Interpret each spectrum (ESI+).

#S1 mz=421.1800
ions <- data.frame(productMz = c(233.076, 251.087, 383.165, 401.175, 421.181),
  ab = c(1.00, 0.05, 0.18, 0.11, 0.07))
Unassigned. Observed at 2.8 min.

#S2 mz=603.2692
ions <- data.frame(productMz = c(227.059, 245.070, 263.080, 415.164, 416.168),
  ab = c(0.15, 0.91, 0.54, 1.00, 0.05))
Unassigned. Observed at 2.8 min.

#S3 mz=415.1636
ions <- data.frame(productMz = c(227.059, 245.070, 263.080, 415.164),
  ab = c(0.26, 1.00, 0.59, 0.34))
Not annotated. Observed at 2.8 min.

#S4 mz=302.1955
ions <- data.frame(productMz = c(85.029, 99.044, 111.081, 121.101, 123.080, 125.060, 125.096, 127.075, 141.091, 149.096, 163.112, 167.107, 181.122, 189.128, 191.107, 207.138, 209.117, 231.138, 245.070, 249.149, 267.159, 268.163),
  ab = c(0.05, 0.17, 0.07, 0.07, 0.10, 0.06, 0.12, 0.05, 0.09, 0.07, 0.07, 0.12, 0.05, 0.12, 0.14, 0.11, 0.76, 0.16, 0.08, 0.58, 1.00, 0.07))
C15H28NO5+; most likely C15H24O5 as [M+NH4]+. No structure assigned. Estimated probability 0.98. Observed at 2.8 min.

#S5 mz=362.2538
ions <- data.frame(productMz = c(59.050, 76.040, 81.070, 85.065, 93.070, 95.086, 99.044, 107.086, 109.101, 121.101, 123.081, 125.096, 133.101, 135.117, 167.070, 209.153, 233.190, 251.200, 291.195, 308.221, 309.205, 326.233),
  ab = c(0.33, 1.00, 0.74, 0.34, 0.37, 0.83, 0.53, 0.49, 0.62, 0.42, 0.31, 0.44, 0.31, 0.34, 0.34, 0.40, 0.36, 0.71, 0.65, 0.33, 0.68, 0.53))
C18H36NO6+; most likely C18H35NO6 as [M+H]+. No structure assigned. Estimated probability 0.91. Observed at 2.8 min.
Chance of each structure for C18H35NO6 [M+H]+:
O=C(O)CNC(=O)CCCCCCCC(O)C(O)CCCCCCO (in silico) (0.13)
something else (0.87)

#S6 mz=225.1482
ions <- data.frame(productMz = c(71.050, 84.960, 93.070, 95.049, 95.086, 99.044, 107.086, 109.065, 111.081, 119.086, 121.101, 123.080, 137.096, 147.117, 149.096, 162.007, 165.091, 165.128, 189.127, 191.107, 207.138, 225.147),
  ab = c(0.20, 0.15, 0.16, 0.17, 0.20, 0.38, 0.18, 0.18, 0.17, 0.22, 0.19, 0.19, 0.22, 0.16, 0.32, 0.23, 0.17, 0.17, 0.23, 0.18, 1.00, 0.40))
The ion is C13H21O3+. Estimated probability 1.00. Observed at 2.8 min.

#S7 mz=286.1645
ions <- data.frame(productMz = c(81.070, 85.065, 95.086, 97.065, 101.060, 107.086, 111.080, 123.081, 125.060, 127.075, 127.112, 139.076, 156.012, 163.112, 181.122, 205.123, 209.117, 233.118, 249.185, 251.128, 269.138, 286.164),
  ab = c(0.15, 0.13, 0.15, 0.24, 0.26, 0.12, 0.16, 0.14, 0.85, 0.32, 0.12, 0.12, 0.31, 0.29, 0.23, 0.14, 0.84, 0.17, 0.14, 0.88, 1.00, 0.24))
C14H24NO5+; most likely C14H20O5 as [M+NH4]+. No structure assigned. Estimated probability 0.94. Observed at 2.9 min.
Chance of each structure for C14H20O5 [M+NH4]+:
CC1(C2CCC(C3(C)CCC(=O)O3)O2)CCC(=O)O1 (0.47)
something else (0.53)

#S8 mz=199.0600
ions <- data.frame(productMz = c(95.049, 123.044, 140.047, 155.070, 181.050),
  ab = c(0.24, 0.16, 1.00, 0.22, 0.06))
Neutral formula C9H10O5 ([M+H]+); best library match Syringic acid, SMILES COc1cc(C(=O)O)cc(OC)c1O. Observed at 2.9 min.

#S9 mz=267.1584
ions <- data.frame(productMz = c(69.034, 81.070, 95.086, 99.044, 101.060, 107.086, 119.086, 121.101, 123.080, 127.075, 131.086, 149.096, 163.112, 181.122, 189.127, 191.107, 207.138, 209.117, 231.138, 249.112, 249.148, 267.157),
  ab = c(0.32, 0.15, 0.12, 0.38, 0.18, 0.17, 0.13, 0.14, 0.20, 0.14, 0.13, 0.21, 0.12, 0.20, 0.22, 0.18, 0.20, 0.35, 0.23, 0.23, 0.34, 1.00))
No annotation. Observed at 2.9 min.

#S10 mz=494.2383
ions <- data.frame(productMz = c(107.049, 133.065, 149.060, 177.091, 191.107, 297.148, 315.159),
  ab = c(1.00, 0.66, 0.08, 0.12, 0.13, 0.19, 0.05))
[M+NH4]+ of 1,7-bis(4-hydroxyphenyl)-5-[(2R,3R,4S,5S,6R)-3,4,5-trihydroxy-6-(hydroxymethyl)oxan-2-yl]oxyheptan-3-one (C25H32O9); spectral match. O=C(CCc1ccc(O)cc1)CC(CCc1ccc(O)cc1)OC1OC(CO)C(O)C(O)C1O Regioisomers cannot be ruled out by MS2. Observed at 2.9 min.

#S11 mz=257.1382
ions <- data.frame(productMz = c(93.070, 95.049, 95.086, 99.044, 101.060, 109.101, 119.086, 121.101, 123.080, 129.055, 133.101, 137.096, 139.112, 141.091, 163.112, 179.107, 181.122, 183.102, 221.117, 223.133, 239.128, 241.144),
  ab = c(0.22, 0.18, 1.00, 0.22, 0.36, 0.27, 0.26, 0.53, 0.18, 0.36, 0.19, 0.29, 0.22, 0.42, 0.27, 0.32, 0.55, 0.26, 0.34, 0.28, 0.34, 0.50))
Best ion formula, uncertain: C13H21O5+. Estimated probability 0.75. Observed at 2.9 min.

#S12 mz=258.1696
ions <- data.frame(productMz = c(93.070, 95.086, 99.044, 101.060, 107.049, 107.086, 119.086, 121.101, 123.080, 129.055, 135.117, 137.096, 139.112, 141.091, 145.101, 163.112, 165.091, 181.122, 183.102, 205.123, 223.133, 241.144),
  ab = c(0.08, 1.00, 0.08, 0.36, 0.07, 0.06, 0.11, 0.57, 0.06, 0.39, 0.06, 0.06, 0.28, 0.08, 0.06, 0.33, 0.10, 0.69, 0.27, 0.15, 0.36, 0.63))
The ion is C13H24NO4+. Estimated probability 1.00. Observed at 2.9 min.

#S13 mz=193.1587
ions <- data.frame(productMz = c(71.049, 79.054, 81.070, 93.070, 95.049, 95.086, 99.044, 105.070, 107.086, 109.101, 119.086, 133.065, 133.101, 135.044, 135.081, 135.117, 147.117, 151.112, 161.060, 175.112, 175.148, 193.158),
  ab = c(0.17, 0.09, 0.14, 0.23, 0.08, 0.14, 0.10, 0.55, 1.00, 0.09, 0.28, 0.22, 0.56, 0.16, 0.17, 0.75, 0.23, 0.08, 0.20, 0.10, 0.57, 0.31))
The ion is C13H21O+. Estimated probability 1.00. Observed at 2.9 min.

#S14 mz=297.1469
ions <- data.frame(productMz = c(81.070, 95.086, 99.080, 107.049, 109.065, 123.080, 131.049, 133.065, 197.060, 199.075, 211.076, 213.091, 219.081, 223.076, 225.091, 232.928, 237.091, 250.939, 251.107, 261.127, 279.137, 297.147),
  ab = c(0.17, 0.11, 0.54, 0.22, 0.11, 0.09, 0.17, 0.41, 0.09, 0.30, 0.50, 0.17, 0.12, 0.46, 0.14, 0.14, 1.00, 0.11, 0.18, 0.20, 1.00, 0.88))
C19H21O3+; most likely C19H20O3 as [M+H]+. No structure assigned. Estimated probability 0.99. Observed at 2.9 min.

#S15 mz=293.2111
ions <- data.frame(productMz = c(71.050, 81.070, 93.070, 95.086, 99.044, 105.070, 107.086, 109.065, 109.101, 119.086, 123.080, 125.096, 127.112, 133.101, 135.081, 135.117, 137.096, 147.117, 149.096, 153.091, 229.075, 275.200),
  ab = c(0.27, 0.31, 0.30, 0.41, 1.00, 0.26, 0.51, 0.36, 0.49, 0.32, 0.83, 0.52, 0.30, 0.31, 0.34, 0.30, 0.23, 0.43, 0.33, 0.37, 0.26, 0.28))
The ion is C18H29O3+. Estimated probability 1.00. Observed at 3.0 min.

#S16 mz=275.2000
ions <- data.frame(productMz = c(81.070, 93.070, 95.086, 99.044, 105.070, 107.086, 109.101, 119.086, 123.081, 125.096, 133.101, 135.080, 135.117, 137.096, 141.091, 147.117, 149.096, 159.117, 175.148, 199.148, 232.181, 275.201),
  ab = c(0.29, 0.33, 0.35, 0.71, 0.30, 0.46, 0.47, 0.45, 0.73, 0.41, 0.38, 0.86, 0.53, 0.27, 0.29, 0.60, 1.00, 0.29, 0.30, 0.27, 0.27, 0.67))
The ion is C18H27O2+. Estimated probability 1.00. Observed at 3.0 min.

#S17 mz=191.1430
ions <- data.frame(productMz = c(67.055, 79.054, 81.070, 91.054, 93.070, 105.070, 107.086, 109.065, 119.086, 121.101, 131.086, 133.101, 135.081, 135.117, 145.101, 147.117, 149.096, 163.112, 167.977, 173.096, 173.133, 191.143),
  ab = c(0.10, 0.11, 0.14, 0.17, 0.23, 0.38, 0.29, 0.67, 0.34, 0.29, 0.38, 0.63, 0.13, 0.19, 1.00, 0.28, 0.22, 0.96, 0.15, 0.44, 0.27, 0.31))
The ion is C13H19O+. Estimated probability 1.00. Observed at 3.0 min.

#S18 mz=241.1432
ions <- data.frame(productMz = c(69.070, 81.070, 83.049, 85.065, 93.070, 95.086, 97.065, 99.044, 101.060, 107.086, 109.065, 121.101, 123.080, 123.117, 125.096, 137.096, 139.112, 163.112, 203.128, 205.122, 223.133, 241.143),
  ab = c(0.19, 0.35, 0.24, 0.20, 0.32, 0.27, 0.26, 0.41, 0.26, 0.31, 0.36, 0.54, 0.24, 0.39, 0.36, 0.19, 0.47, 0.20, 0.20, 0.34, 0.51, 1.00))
The ion is C13H21O4+. Estimated probability 0.93. Observed at 3.0 min.

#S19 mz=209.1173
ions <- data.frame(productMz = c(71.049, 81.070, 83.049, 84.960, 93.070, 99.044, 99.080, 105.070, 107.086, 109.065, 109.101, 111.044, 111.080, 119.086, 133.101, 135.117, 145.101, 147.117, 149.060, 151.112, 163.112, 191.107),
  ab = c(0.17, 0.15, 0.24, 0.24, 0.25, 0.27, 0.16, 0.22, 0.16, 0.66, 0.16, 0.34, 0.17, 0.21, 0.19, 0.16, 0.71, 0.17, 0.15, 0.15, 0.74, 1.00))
The ion is C12H17O3+. Estimated probability 1.00. Observed at 3.0 min.

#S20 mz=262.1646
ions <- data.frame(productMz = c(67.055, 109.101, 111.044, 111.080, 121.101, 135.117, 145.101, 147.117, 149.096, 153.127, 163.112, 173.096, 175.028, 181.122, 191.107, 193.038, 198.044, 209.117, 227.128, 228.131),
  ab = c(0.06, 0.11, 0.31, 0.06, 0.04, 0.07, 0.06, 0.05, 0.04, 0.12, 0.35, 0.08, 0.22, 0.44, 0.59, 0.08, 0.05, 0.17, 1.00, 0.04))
C12H24NO5+; most likely C12H20O5 as [M+NH4]+. No structure assigned. Estimated probability 0.98. Observed at 3.0 min.
Chance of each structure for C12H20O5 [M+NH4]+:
4-Oxododecanedioic acid, O=C(O)CCCCCCCC(=O)CCC(=O)O (0.30)
6-Oxododecanedioic acid, O=C(O)CCCCCC(=O)CCCCC(=O)O (0.04)
something else (0.66)

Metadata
Sample origin: Homo sapiens
Acquired on: Q Exactive
Sample metadata: material: arm skin; method: C18 positive ESI, Q Exactive; clinical group: healthy; extract: ethanol-water (9:1)
Project: Amerindians UrbanizationGradient
Keywords: feces, urine, skin, urban
